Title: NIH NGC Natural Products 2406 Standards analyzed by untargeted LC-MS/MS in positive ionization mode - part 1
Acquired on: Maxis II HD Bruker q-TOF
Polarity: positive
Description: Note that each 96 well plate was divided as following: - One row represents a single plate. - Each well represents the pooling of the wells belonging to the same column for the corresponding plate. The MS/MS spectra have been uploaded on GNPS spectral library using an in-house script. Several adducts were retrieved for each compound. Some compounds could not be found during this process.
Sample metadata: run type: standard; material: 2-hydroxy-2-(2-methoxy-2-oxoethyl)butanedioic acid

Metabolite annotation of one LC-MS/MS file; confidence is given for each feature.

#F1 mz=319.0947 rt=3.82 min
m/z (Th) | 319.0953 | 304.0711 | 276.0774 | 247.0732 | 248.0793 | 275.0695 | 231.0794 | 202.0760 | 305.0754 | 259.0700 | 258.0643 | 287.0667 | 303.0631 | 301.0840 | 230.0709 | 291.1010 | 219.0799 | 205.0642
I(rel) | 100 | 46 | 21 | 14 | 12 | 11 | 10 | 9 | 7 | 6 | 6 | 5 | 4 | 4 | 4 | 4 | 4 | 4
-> Likely formula C20H14O4 ([M+H]+, ion C20H15O4+). Likely class: Angucyclines.
Peak formulas, by exact mass: m/z 205.0642 C15H9O+; m/z 219.0799 C16H11O+; m/z 231.0794 C17H11O+ (loss of C3H4O3); m/z 247.0732 C17H11O2+ (loss of C3H4O2); m/z 275.0695 C18H11O3+ (loss of C2H4O); m/z 291.1010 C19H15O3+ (loss of CO); m/z 301.0840 C20H13O3+ (loss of H2O); m/z 303.0631 C19H11O4+ (loss of CH4); m/z 319.0953 C20H15O4+ (precursor)

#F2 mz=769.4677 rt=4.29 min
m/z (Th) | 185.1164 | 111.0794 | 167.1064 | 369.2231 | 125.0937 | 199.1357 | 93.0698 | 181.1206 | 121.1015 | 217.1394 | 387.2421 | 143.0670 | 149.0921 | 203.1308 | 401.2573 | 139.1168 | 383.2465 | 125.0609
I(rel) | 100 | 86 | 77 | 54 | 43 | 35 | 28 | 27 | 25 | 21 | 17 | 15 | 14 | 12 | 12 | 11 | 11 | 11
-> [M+H]+ of C41H68O13: CCC(O)CC1CCC(C(C)C(=O)OC(C)CC2CCC(C(C)C(=O)OC(C)CC3CCC(C(C)C(=O)OC(C)CC4CCC(C(C)C(=O)O)O4)O3)O2)O1. Likely class: Carboxylic acids and derivatives.
Peak formulas, by exact mass: m/z 93.0698 C7H9+; m/z 111.0794 C7H11O+; m/z 121.1015 C9H13+; m/z 125.0609 C7H9O2+; m/z 167.1064 C10H15O2+; m/z 181.1206 C11H17O2+; m/z 185.1164 C10H17O3+; m/z 383.2465 C21H35O6+; m/z 387.2421 C20H35O7+; m/z 401.2573 C21H37O7+
Structure candidates for C41H68O13 [M+H]+, most likely first: 1.00 CCC(O)CC1CCC(C(C)C(=O)OC(C)CC2CCC(C(C)C(=O)OC(C)CC3CCC(C(C)C(=O)OC(C)CC4CCC(C(C)C(=O)O)O4)O3)O2)O1; 0.00 none of these

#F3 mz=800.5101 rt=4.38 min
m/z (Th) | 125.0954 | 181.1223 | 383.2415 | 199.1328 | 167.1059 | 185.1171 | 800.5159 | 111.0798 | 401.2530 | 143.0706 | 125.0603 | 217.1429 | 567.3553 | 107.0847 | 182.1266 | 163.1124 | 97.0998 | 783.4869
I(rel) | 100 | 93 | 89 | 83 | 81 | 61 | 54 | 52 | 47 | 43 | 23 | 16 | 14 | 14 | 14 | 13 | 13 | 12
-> Likely formula C42H70O13 ([M+NH4]+, ion C42H74NO13+). Likely class: Carboxylic acids and derivatives.
Peak formulas, by exact mass: m/z 97.0998 C7H13+; m/z 107.0847 C8H11+; m/z 111.0798 C7H11O+; m/z 125.0603 C7H9O2+; m/z 125.0954 C8H13O+; m/z 143.0706 C7H11O3+; m/z 163.1124 C11H15O+; m/z 167.1059 C10H15O2+; m/z 181.1223 C11H17O2+; m/z 185.1171 C10H17O3+; m/z 199.1328 C11H19O3+; m/z 217.1429 C11H21O4+; m/z 401.2530 C21H37O7+; m/z 567.3553 C31H51O9+; m/z 783.4869 C42H71O13+ (loss of NH3); m/z 800.5159 C42H74NO13+ (precursor)
Structure candidates for C42H70O13 [M+NH4]+, most likely first: 0.15 CCC(O)CC1CCC(C(C)C(=O)OC(C)CC2CCC(C(C)C(=O)OC(CC)CC3CCC(C(C)C(=O)OC(C)CC4CCC(C(C)C(=O)O)O4)O3)O2)O1; 0.10 CCC(O)CC1CCC(C(C)C(=O)OC(CC)CC2CCC(C(C)C(=O)OC(C)CC3CCC(C(C)C(=O)OC(C)CC4CCC(C(C)C(=O)O)O4)O3)O2)O1; 0.75 none of these

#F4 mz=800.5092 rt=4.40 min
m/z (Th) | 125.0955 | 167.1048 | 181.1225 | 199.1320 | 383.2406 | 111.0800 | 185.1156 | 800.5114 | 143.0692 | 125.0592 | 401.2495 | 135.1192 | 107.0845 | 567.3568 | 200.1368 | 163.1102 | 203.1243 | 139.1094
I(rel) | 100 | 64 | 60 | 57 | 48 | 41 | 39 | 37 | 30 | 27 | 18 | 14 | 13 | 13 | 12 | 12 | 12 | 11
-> Likely formula C42H70O13 ([M+NH4]+, ion C42H74NO13+). Likely class: Carboxylic acids and derivatives.
Peak formulas, by exact mass: m/z 107.0845 C8H11+; m/z 111.0800 C7H11O+; m/z 125.0592 C7H9O2+; m/z 125.0955 C8H13O+; m/z 143.0692 C7H11O3+; m/z 163.1102 C11H15O+; m/z 167.1048 C10H15O2+; m/z 181.1225 C11H17O2+; m/z 185.1156 C10H17O3+; m/z 199.1320 C11H19O3+; m/z 567.3568 C31H51O9+; m/z 800.5114 C42H74NO13+ (precursor)
Structure candidates for C42H70O13 [M+NH4]+, most likely first: 0.15 CCC(O)CC1CCC(C(C)C(=O)OC(C)CC2CCC(C(C)C(=O)OC(CC)CC3CCC(C(C)C(=O)OC(C)CC4CCC(C(C)C(=O)O)O4)O3)O2)O1; 0.10 CCC(O)CC1CCC(C(C)C(=O)OC(CC)CC2CCC(C(C)C(=O)OC(C)CC3CCC(C(C)C(=O)OC(C)CC4CCC(C(C)C(=O)O)O4)O3)O2)O1; 0.75 none of these
